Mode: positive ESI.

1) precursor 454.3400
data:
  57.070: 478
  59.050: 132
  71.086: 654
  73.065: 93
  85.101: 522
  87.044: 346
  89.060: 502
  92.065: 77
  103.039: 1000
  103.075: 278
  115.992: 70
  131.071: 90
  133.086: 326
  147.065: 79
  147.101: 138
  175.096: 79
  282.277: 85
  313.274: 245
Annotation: Likely formula C22H44O8 ([M+NH4]+, ion C22H48NO8+). Likely class: Carboxylic acids and derivatives. RT = 6.0 min.
Possible structures for C22H44O8 [M+NH4]+ (probability): CCCCCCCCCCOCCOCCOCCOCCOCCOCC(=O)O (0.24) | something else (0.76)

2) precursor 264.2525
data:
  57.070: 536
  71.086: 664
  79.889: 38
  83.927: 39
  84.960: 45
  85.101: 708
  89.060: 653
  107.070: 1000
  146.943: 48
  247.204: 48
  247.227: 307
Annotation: Likely formula C14H30O3 ([M+NH4]+, ion C14H34NO3+). RT = 6.0 min.
Possible structures for C14H30O3 [M+NH4]+ (probability): 2-(2-decoxyethoxy)ethanol, CCCCCCCCCCOCCOCCO (0.24) | 2-[2-(8-methylnonoxy)ethoxy]ethanol, CC(C)CCCCCCCOCCOCCO (0.08) | 2-[2-(7-methylnonoxy)ethoxy]ethanol, CCC(C)CCCCCCOCCOCCO (0.04) | something else (0.64)

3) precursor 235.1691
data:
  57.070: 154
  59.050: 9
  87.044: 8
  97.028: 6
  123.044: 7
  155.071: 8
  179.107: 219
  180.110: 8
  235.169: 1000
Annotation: Ion formula C15H23O2+; adduct and structure open. RT = 6.2 min

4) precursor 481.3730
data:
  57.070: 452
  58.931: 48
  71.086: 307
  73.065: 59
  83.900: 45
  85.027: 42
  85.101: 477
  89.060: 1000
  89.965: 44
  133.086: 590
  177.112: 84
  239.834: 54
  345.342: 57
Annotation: Likely formula C25H52O8 ([M+H]+, ion C25H53O8+). Likely class: Organooxygen compounds. RT = 6.3 min.
Possible structures for C25H52O8 [M+H]+ (probability): CCCCCCCCCCCOCCOCCOCCOCCOCCOCCOCCO (0.30) | something else (0.70)

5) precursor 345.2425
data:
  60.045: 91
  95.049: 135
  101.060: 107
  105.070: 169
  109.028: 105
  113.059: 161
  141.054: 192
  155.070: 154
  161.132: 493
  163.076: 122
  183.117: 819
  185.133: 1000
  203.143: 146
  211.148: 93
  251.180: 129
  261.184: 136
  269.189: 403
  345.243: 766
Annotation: Ion formula C22H33O3+; adduct and structure open. RT = 6.7 min.
Possible structures for C22H32O3 [M+H]+ (probability): CC1(C)OC2C(O1)C1C=CCCC1(C)C1CCC3(C)C(=O)CCC3C21 (0.10) | something else (0.90)

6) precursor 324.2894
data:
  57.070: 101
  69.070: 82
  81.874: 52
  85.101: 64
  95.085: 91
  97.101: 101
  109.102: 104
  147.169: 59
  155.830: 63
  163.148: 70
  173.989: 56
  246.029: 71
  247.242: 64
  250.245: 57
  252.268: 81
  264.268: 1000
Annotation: Ion formula C20H38NO2+; adduct and structure open. RT = 6.8 min

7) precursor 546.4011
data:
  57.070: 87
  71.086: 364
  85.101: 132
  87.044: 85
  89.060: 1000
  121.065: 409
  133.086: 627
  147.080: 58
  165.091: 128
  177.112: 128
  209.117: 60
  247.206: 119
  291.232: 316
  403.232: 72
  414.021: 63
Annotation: Likely formula C29H52O8 ([M+NH4]+, ion C29H56NO8+). Likely class: Phenol ethers. RT = 6.8 min.
Possible structures for C29H52O8 [M+NH4]+ (probability): CCCCCCCCCc1ccc(OCCOCCOCCOCCOCCOCCOCCO)cc1 (0.49) | CCCCCCC(C)(C)c1ccc(OCCOCCOCCOCCOCCOCCOCCO)cc1 (0.06) | CCC(C)CCC(CC)c1ccc(OCCOCCOCCOCCOCCOCCOCCO)cc1 (0.05) | CC(C)CCCCCCc1ccc(OCCOCCOCCOCCOCCOCCOCCO)cc1 (0.03) | something else (0.37)

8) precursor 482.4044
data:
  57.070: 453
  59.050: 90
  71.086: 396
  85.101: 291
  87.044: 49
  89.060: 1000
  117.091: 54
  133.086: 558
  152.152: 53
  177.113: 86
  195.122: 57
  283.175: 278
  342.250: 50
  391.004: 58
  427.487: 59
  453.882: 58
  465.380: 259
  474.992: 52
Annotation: Likely formula C25H52O7 ([M+NH4]+, ion C25H56NO7+). Likely class: Organooxygen compounds. RT = 6.8 min.
Possible structures for C25H52O7 [M+NH4]+ (probability): CCCCCCCCCCCCCOCCOCCOCCOCCOCCOCCO (0.30) | CC(C)CCCCCCCCCCOCCOCCOCCOCCOCCOCCO (0.11) | something else (0.59)

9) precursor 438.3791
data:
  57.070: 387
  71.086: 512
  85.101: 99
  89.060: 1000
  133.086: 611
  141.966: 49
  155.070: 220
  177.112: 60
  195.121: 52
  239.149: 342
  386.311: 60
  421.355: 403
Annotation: Likely formula C23H48O6 ([M+NH4]+, ion C23H52NO6+). Likely class: Organooxygen compounds. RT = 6.8 min.
Possible structures for C23H48O6 [M+NH4]+ (probability): 2-[2-[2-[2-(2-tridecoxyethoxy)ethoxy]ethoxy]ethoxy]ethanol, CCCCCCCCCCCCCOCCOCCOCCOCCOCCO (0.30) | something else (0.70)

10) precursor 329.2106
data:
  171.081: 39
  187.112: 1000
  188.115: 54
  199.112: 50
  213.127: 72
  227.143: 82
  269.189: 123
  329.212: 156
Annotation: Likely formula C21H28O3 ([M+H]+, ion C21H29O3+). Likely class: Prenol lipids. RT = 6.9 min.
Possible structures for C21H28O3 [M+H]+ (probability): methyl 7-oxodehydroabietate, COC(=O)C1(C)CCCC2(C)c3ccc(C(C)C)cc3C(=O)CC12 (0.49) | COC(=O)C1(C)CCCC2(C)c3cc(O)c(C(C)C)cc3C=CC12 (0.14) | C=C(C)c1cc(O)cc2c1CCC1C(C)(C(=O)OC)CCCC21C (0.06) | something else (0.31)

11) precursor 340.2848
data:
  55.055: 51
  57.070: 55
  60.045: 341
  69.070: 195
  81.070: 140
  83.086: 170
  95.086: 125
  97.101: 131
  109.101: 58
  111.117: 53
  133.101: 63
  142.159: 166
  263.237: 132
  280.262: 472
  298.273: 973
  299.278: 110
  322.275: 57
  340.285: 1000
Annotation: Likely formula C20H37NO3 ([M+H]+, ion C20H38NO3+). Likely class: Fatty Acyls. RT = 7.1 min

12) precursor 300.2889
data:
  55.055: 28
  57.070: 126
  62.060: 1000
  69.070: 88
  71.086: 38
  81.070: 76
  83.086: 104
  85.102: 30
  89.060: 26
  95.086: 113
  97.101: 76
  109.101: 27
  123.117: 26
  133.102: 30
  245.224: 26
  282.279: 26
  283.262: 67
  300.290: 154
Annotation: C18H37NO2, seen as [M+H]+. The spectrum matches Palmitoylethanolamide, CCCCCCCCCCCCCCCC(=O)NCCO (MSI level 2). Lipid shorthand: NAE 16:0. Branching and double-bond position are not determined by this spectrum. Compound class: Carboximidic acids and derivatives. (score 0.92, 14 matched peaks). RT = 7.2 min

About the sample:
Organism: Homo sapiens
Acquired on: Q Exactive
Study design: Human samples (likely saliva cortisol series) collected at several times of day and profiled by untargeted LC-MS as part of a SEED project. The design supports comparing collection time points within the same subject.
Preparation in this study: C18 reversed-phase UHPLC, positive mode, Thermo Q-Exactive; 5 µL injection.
Sample metadata: time: waking; method: C18 reversed-phase, positive mode, Q Exactive
Title: SEED - - part 1 Jan 2018
MassIVE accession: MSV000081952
